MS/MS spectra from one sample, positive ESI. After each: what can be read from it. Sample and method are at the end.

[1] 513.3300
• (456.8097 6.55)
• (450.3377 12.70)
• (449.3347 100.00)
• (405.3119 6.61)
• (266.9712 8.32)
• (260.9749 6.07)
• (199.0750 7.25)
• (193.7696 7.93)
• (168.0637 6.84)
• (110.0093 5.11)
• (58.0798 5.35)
Unknown. Observed at 6.4 min.

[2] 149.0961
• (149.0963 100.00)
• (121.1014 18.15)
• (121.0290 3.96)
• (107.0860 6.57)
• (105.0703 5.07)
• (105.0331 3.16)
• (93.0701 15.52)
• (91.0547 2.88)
Ion formula C10H13O+; adduct and structure open. Observed at 6.2 min.

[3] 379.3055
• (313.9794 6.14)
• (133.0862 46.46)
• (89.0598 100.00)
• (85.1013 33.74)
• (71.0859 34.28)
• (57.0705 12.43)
Main product ions: 133.0862 C6H13O3+, 89.0598 C4H9O2+, 71.0859 C5H11+. Ion formula C20H43O6+; adduct and structure open. Class: Organooxygen compounds. Observed at 6.3 min.

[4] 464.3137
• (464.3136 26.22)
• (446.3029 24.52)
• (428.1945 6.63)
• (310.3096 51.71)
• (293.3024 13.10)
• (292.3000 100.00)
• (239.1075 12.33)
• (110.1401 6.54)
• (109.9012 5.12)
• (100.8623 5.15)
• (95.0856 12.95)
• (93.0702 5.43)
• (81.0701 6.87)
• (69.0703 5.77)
[M+H]+ of LPE O-18:2, C23H46NO6P. Observed at 6.5 min.

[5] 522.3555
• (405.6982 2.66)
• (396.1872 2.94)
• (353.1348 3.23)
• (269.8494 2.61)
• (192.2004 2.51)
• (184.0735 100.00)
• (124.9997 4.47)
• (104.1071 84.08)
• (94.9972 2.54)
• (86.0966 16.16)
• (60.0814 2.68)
lysophosphatidylcholine; LPC 18:1; C26H52NO7P; [M+H]+. Observed at 6.4 min.

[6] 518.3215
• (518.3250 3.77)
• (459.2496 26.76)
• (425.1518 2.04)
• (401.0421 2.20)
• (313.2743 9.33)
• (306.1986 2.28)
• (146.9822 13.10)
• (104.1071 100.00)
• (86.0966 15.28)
Peaks explained: 459.2496 C21H41NaO7P+, 104.1071 C5H14NO+, 86.0966 C5H12N+. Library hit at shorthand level: LPC 16:0 | C24H50NO7P | [M+Na]+. The spectrum gives chain length, not branching or attachment site. Compound class: lysophosphatidylcholine. Observed at 6.2 min.

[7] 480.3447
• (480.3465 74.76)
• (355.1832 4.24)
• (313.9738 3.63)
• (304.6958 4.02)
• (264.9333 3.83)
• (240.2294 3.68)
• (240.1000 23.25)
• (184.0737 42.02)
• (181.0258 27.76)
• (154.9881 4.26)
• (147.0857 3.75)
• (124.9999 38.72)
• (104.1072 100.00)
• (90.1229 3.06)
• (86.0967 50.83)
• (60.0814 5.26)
Fragments: 184.0737 C5H15NO4P+, 104.1072 C5H14NO+, 86.0967 C5H12N+. Likely formula C24H50NO6P ([M+H]+, ion C24H51NO6P+). Class: Glycerophospholipids. Observed at 6.4 min.

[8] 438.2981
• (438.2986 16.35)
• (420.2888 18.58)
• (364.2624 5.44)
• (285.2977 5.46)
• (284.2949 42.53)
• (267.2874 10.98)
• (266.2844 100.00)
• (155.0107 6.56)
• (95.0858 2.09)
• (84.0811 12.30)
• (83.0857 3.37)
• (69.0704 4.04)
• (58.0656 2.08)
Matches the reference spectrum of LPE O-16:1: C21H44NO6P, ion [M+H]+. Observed at 6.4 min.

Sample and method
Organism: Rattus norvegicus
Instrument: Q Exactive
Preparation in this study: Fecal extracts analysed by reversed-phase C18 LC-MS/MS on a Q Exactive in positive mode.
Material: feces
Setting: normal light-dark cycle
Treatment: prebiotic diet
Dataset: ONR Primary - Rat - fecal
